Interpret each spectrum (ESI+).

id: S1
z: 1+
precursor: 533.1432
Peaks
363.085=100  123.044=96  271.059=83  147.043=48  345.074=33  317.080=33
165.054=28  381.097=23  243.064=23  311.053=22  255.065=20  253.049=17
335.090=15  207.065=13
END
Ion C29H25O10+, likely [M+H]+ of C29H24O10; structure open. tR 9.6 min.
Peaks: 123.044 = C7H7O2+; 147.043 = C9H7O2+; 165.054 = C9H9O3+; 207.065 = C11H11O4+; 243.064 = C14H11O4+; 253.049 = C15H9O4+; 255.065 = C15H11O4+; 271.059 = C15H11O5+; 311.053 = C17H11O6+; 317.080 = C20H13O4+; 335.090 = C20H15O5+; 345.074 = C21H13O5+; 363.085 = C21H15O6+; 381.097 = C21H17O7+
Ranked candidates for C29H24O10 [M+H]+: Oc1cc(O)cc(C2c3c(O)cc4c(c3OC2c2ccc(O)c(O)c2)CC(O)C(c2ccc(O)c(O)c2)O4)c1 (in silico) 0.05; jezonocinol A, Oc1cc(O)cc(C2c3c(cc(O)c4c3OC(c3ccc(O)c(O)c3)C(O)C4)OC2c2ccc(O)c(O)c2)c1 0.04; Oc1cc(O)cc(C2c3c(cc4c(c3O)CC(O)C(c3ccc(O)c(O)c3)O4)OC2c2ccc(O)c(O)c2)c1 (in silico) 0.04; something else 0.87

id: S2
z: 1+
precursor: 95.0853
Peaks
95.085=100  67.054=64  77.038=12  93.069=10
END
Composition C7H11+; not identified further. tR 9.7 min.
Peaks: 67.054 = C5H7+; 95.085 = precursor

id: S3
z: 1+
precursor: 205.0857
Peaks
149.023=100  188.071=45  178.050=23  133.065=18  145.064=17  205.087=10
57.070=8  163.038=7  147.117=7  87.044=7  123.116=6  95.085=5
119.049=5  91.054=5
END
Composition C12H13O3+; not identified further. tR 9.7 min.
Peaks: 57.070 = C4H9+; 87.044 = C4H7O2+; 91.054 = C7H7+; 119.049 = C8H7O+; 133.065 = C9H9O+; 145.064 = C10H9O+; 149.023 = C8H5O3+; 163.038 = C9H7O3+; 205.087 = precursor
Ranked candidates for C12H14O4 [M+H-H2O]+: Diethyl phthalate, CCOC(=O)c1ccccc1C(=O)OCC 0.22; Monobutyl phthalate, CCCCOC(=O)c1ccccc1C(=O)O 0.04; something else 0.74

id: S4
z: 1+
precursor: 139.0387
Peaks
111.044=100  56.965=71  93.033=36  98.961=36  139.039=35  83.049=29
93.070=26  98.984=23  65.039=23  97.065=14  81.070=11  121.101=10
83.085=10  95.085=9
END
Composition C7H7O3+; not identified further. tR 9.7 min.
Peaks: 65.039 = C5H5+; 83.049 = C5H7O+; 93.033 = C6H5O+; 111.044 = C6H7O2+; 139.039 = precursor

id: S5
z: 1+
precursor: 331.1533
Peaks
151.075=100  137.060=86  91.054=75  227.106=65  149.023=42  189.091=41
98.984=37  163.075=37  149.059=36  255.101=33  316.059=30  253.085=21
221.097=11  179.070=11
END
Ion C19H23O5+, likely [M+H]+ of C19H22O5; structure open. tR 9.7 min.
Peaks: 91.054 = C7H7+; 137.060 = C8H9O2+; 149.023 = C8H5O3+; 149.059 = C9H9O2+; 151.075 = C9H11O2+; 163.075 = C10H11O2+; 179.070 = C10H11O3+; 189.091 = C12H13O2+; 221.097 = C16H13O+; 227.106 = C15H15O2+; 253.085 = C16H13O3+; 255.101 = C16H15O3+

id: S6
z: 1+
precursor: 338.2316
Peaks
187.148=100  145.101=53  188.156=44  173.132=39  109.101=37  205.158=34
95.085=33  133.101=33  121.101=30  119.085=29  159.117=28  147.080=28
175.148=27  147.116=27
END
Ion C19H32NO4+, likely [M+NH4]+ of C19H28O4; structure open. tR 9.7 min.
Peaks: 95.085 = C7H11+; 109.101 = C8H13+; 119.085 = C9H11+; 121.101 = C9H13+; 133.101 = C10H13+; 145.101 = C11H13+; 147.080 = C10H11O+; 147.116 = C11H15+; 159.117 = C12H15+; 173.132 = C13H17+; 175.148 = C13H19+; 187.148 = C14H19+; 188.156 = C14H20+•; 205.158 = C14H21O+

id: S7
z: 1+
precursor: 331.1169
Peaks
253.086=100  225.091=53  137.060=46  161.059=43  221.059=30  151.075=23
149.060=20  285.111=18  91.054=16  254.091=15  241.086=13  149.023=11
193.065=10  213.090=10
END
Ion C18H19O6+, likely [M+H]+ of C18H18O6; structure open. tR 9.7 min.
Peaks: 91.054 = C7H7+; 137.060 = C8H9O2+; 149.023 = C8H5O3+; 149.060 = C9H9O2+; 151.075 = C9H11O2+; 161.059 = C10H9O2+; 193.065 = C14H9O+; 213.090 = C14H13O2+; 221.059 = C15H9O2+; 225.091 = C15H13O2+; 241.086 = C15H13O3+; 253.086 = C16H13O3+; 285.111 = C17H17O4+
Ranked candidates for C18H18O6 [M+H]+: Ficusal, COc1cc(C2Oc3c(OC)cc(C=O)cc3C2CO)ccc1O 0.34; COc1cc(O)cc(C2Oc3c(OC)cc(C=O)cc3C2CO)c1 0.05; 3,4-bis(4-hydroxy-3-methoxyphenyl)oxolan-2-one, COc1cc(C2COC(=O)C2c2ccc(O)c(OC)c2)ccc1O 0.05; something else 0.56

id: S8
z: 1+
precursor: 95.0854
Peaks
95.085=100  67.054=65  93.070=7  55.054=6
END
Composition C7H11+; not identified further. tR 9.8 min.
Peaks: 55.054 = C4H7+; 67.054 = C5H7+; 95.085 = precursor

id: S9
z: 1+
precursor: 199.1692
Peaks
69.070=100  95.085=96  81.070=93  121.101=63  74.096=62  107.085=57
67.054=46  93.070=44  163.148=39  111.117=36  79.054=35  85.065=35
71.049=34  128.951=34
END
Ion C12H23O2+, likely [M+H]+ of C12H22O2; structure open. tR 9.9 min.
Peaks: 67.054 = C5H7+; 69.070 = C5H9+; 71.049 = C4H7O+; 79.054 = C6H7+; 81.070 = C6H9+; 85.065 = C5H9O+; 93.070 = C7H9+; 95.085 = C7H11+; 107.085 = C8H11+; 111.117 = C8H15+; 121.101 = C9H13+; 163.148 = C12H19+

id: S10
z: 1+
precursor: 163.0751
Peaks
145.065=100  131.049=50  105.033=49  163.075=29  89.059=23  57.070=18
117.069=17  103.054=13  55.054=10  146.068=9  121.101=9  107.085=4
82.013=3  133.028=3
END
Composition C10H11O2+; not identified further. Possibly formed in the source. tR 9.9 min.
Peaks: 55.054 = C4H7+; 103.054 = C8H7+; 105.033 = C7H5O+; 117.069 = C9H9+; 131.049 = C9H7O+; 145.065 = C10H9O+; 163.075 = precursor

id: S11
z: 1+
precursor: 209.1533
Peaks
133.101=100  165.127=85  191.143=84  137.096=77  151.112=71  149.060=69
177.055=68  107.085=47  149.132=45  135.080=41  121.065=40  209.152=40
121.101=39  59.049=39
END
Composition C13H21O2+; not identified further. tR 9.9 min.
Peaks: 59.049 = C3H7O+; 107.085 = C8H11+; 121.065 = C8H9O+; 121.101 = C9H13+; 133.101 = C10H13+; 135.080 = C9H11O+; 137.096 = C9H13O+; 149.132 = C11H17+; 151.112 = C10H15O+; 165.127 = C11H17O+; 191.143 = C13H19O+; 209.152 = precursor

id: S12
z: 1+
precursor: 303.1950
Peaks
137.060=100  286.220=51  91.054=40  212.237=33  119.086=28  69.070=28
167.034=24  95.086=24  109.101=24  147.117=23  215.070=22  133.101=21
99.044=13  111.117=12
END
Composition C19H27O3+; not identified further. tR 9.9 min.
Peaks: 69.070 = C5H9+; 91.054 = C7H7+; 95.086 = C7H11+; 99.044 = C5H7O2+; 109.101 = C8H13+; 111.117 = C8H15+; 119.086 = C9H11+; 133.101 = C10H13+; 137.060 = C8H9O2+; 147.117 = C11H15+

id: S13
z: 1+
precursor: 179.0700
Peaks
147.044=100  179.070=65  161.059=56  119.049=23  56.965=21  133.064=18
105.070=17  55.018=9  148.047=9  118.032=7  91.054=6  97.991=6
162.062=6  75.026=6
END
[M+H]+ of C10H10O3. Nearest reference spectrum Coniferyl aldehyde, COc1cc(C=CC=O)ccc1O; the fit is partial, so an isomer is as likely. Compound class: Phenols. tR 9.9 min.
Peaks: 55.018 = C3H3O+; 91.054 = C7H7+; 105.070 = C8H9+; 119.049 = C8H7O+; 133.064 = C9H9O+; 147.044 = C9H7O2+; 161.059 = C10H9O2+; 179.070 = precursor

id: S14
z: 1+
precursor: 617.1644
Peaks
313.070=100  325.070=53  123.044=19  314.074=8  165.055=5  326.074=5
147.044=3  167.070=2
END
Composition C33H29O12+; not identified further. tR 10.0 min.
Peaks: 123.044 = C7H7O2+; 165.055 = C9H9O3+; 313.070 = C17H13O6+; 325.070 = C18H13O6+

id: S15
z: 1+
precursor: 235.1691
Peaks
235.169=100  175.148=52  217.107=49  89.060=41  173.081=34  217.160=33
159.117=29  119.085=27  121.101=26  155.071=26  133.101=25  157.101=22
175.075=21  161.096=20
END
Ion C15H23O2+, likely [M+H]+ of C15H22O2; structure open. tR 10.0 min.
Peaks: 119.085 = C9H11+; 121.101 = C9H13+; 133.101 = C10H13+; 157.101 = C12H13+; 159.117 = C12H15+; 161.096 = C11H13O+; 175.148 = C13H19+; 217.160 = C15H21O+; 235.169 = precursor

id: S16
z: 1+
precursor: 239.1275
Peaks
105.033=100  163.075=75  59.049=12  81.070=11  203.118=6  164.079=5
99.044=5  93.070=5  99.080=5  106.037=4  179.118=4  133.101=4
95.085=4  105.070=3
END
Ion C13H19O4+, likely [M+H]+ of C13H18O4; structure open. Likely class: Benzene and substituted derivatives. tR 10.0 min.
Peaks: 59.049 = C3H7O+; 81.070 = C6H9+; 93.070 = C7H9+; 99.044 = C5H7O2+; 99.080 = C6H11O+; 105.033 = C7H5O+; 163.075 = C10H11O2+

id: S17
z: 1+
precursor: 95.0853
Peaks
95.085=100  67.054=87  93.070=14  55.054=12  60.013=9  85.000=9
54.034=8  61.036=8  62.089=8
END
Composition C7H11+; not identified further. Possibly formed in the source. tR 10.0 min.
Peaks: 55.054 = C4H7+; 67.054 = C5H7+; 95.085 = precursor

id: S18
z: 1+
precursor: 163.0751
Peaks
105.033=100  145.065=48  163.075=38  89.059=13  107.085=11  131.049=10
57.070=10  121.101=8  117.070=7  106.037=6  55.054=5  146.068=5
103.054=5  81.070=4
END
Composition C10H11O2+; not identified further. tR 10.1 min.
Peaks: 55.054 = C4H7+; 81.070 = C6H9+; 103.054 = C8H7+; 105.033 = C7H5O+; 107.085 = C8H11+; 117.070 = C9H9+; 131.049 = C9H7O+; 145.065 = C10H9O+; 163.075 = precursor

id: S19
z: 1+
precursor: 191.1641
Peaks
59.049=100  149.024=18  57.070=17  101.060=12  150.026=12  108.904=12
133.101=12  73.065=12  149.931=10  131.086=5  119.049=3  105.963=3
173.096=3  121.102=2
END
Ion C10H23O3+, likely [M+H]+ of C10H22O3; structure open. Likely class: Organooxygen compounds. tR 10.3 min.
Peaks: 57.070 = C4H9+; 59.049 = C3H7O+; 73.065 = C4H9O+; 101.060 = C5H9O2+
Ranked candidates for C10H22O3 [M+H]+: 1-(1-butoxypropan-2-yloxy)propan-2-ol, CCCCOCC(C)OCC(C)O 0.17; 3-(3-butoxypropoxy)propan-1-ol, CCCCOCCCOCCCO (in silico) 0.03; something else 0.80

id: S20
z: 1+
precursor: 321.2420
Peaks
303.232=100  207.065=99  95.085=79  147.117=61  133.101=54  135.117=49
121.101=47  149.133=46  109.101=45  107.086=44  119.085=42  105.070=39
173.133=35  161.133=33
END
Composition C20H33O3+; not identified further. tR 10.3 min.
Peaks: 95.085 = C7H11+; 105.070 = C8H9+; 107.086 = C8H11+; 109.101 = C8H13+; 119.085 = C9H11+; 121.101 = C9H13+; 133.101 = C10H13+; 135.117 = C10H15+; 147.117 = C11H15+; 149.133 = C11H17+; 161.133 = C12H17+; 173.133 = C13H17+; 303.232 = C20H31O2+

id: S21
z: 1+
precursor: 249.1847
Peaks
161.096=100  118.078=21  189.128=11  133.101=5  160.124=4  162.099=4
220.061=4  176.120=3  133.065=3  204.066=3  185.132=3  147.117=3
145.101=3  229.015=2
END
Composition C16H25O2+; not identified further. Possibly formed in the source. tR 10.3 min.
Peaks: 118.078 = C9H10+•; 133.101 = C10H13+; 161.096 = C11H13O+; 189.128 = C13H17O+

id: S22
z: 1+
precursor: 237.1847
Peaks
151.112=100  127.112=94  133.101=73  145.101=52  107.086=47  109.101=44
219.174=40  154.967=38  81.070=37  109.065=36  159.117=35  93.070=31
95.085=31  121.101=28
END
Composition C15H25O2+; not identified further. tR 10.3 min.
Peaks: 81.070 = C6H9+; 93.070 = C7H9+; 95.085 = C7H11+; 107.086 = C8H11+; 109.065 = C7H9O+; 109.101 = C8H13+; 121.101 = C9H13+; 127.112 = C8H15O+; 133.101 = C10H13+; 151.112 = C10H15O+; 159.117 = C12H15+; 219.174 = C15H23O+

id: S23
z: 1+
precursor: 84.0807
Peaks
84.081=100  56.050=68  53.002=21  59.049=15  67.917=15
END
Ion C5H10N+, likely [M+H]+ of C5H9N; structure open. tR 10.4 min.
Peaks: 56.050 = C3H6N+; 84.081 = precursor
Ranked candidates for C5H9N [M+H]+: Pentanenitrile, CCCCC#N 0.18; 2-Methylbutyronitrile, CCC(C)C#N 0.06; 1-methyl-1-azaspiro[2.2]pentane, CN1CC12CC2 0.04; something else 0.72

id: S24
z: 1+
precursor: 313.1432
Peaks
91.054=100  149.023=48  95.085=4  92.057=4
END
Benzyl butyl phthalate, CCCCOC(=O)c1ccccc1C(=O)OCc1ccccc1 or a close isomer (C19H20O4, [M+H]+). Likely class: Benzene and substituted derivatives. tR 10.4 min.
Peaks: 91.054 = C7H7+; 149.023 = C8H5O3+
Ranked candidates for C19H20O4 [M+H]+: Benzyl butyl phthalate, CCCCOC(=O)c1ccccc1C(=O)OCc1ccccc1 0.94; something else 0.06

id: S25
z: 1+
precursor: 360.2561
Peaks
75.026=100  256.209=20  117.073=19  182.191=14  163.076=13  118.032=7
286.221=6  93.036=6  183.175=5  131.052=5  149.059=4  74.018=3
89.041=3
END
Formula only (level 4): C19H37NO3S, [M+H]+. tR 10.5 min.
Peaks: 75.026 = C3H7S+; 93.036 = C3H9OS+; 117.073 = C6H13S+; 118.032 = C4H8NOS+; 131.052 = C6H11OS+; 163.076 = C10H11O2+; 182.191 = C12H24N+; 183.175 = C12H23O+; 256.209 = C15H30NS+; 286.221 = C16H32NOS+

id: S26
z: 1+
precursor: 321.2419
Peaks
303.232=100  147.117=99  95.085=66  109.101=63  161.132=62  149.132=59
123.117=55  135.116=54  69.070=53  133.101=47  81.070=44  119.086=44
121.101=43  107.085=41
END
Composition C20H33O3+; not identified further. tR 10.5 min.
Peaks: 69.070 = C5H9+; 81.070 = C6H9+; 95.085 = C7H11+; 107.085 = C8H11+; 109.101 = C8H13+; 119.086 = C9H11+; 121.101 = C9H13+; 123.117 = C9H15+; 133.101 = C10H13+; 135.116 = C10H15+; 147.117 = C11H15+; 149.132 = C11H17+; 161.132 = C12H17+; 303.232 = C20H31O2+
Ranked candidates for C20H32O3 [M+H]+: 6-Oxocativic acid, CC1=CC(=O)C2C(C)(C)CCCC2(C)C1CCC(C)CC(=O)O 0.06; Grindelic acid, CC1=CCC2C(C)(C)CCCC2(C)C12CCC(C)(CC(=O)O)O2 0.05; something else 0.89

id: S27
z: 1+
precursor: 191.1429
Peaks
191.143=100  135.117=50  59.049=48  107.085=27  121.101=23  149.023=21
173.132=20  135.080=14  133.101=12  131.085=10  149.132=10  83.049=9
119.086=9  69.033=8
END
Composition C13H19O+; not identified further. tR 10.6 min.
Peaks: 59.049 = C3H7O+; 69.033 = C4H5O+; 83.049 = C5H7O+; 107.085 = C8H11+; 119.086 = C9H11+; 121.101 = C9H13+; 131.085 = C10H11+; 133.101 = C10H13+; 135.080 = C9H11O+; 135.117 = C10H15+; 149.132 = C11H17+; 173.132 = C13H17+; 191.143 = precursor

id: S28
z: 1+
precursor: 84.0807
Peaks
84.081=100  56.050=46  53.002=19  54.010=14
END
Composition C5H10N+; not identified further. tR 10.6 min.
Peaks: 56.050 = C3H6N+; 84.081 = precursor

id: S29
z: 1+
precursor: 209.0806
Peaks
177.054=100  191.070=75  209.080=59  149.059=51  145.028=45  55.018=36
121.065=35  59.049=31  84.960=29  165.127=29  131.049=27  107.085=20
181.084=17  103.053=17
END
Composition C11H13O4+; not identified further. Likely class: Phenols. tR 10.6 min.
Peaks: 55.018 = C3H3O+; 59.049 = C3H7O+; 103.053 = C8H7+; 107.085 = C8H11+; 121.065 = C8H9O+; 131.049 = C9H7O+; 145.028 = C9H5O2+; 149.059 = C9H9O2+; 177.054 = C10H9O3+; 191.070 = C11H11O3+; 209.080 = precursor

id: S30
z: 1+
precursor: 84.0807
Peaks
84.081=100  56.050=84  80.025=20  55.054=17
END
Ion C5H10N+, likely [M+H]+ of C5H9N; structure open. tR 10.8 min.
Peaks: 55.054 = C4H7+; 56.050 = C3H6N+; 84.081 = precursor
Ranked candidates for C5H9N [M+H]+: Pentanenitrile, CCCCC#N 0.23; 2-methyl-1-azabicyclo[1.1.1]pentane, CC1C2CN1C2 0.12; 1-methyl-1-azaspiro[2.2]pentane, CN1CC12CC2 0.07; something else 0.58

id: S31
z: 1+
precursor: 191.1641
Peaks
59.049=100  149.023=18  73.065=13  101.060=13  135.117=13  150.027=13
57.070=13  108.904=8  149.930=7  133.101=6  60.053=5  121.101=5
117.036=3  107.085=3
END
Ion C10H23O3+, likely [M+H]+ of C10H22O3; structure open. Likely class: Organooxygen compounds. tR 10.8 min.
Peaks: 57.070 = C4H9+; 59.049 = C3H7O+; 73.065 = C4H9O+; 101.060 = C5H9O2+; 121.101 = C9H13+
Ranked candidates for C10H22O3 [M+H]+: 1-(1-butoxypropan-2-yloxy)propan-2-ol, CCCCOCC(C)OCC(C)O 0.17; 3-(3-butoxypropoxy)propan-1-ol, CCCCOCCCOCCCO (in silico) 0.03; something else 0.80

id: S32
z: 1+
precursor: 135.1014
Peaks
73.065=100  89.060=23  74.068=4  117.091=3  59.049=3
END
Composition C6H15O3+; not identified further. Likely class: Organooxygen compounds. tR 10.8 min.
Peaks: 73.065 = C4H9O+; 89.060 = C4H9O2+

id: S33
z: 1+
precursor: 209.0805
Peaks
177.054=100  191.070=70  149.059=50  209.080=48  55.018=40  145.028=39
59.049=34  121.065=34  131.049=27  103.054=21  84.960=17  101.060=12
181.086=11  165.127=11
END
Tentative: Sinapaldehyde (C11H12O4, [M+H]+), COc1cc(C=CC=O)cc(OC)c1O, or a close isomer. Compound class: Phenols. tR 10.8 min.
Peaks: 55.018 = C3H3O+; 103.054 = C8H7+; 121.065 = C8H9O+; 131.049 = C9H7O+; 145.028 = C9H5O2+; 149.059 = C9H9O2+; 177.054 = C10H9O3+; 191.070 = C11H11O3+; 209.080 = precursor

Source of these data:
Organisms in the study include: Bacteria, Fungi
Mass spectrometer: Q Exactive Plus
Material: wood shavings extract
Extract: 50% methanol soak
Method: reverse phase LC-MS/MS, Q Exactive Plus
Dataset: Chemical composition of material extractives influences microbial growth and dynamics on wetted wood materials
Keywords: metabolomics, built environment, wood
Repository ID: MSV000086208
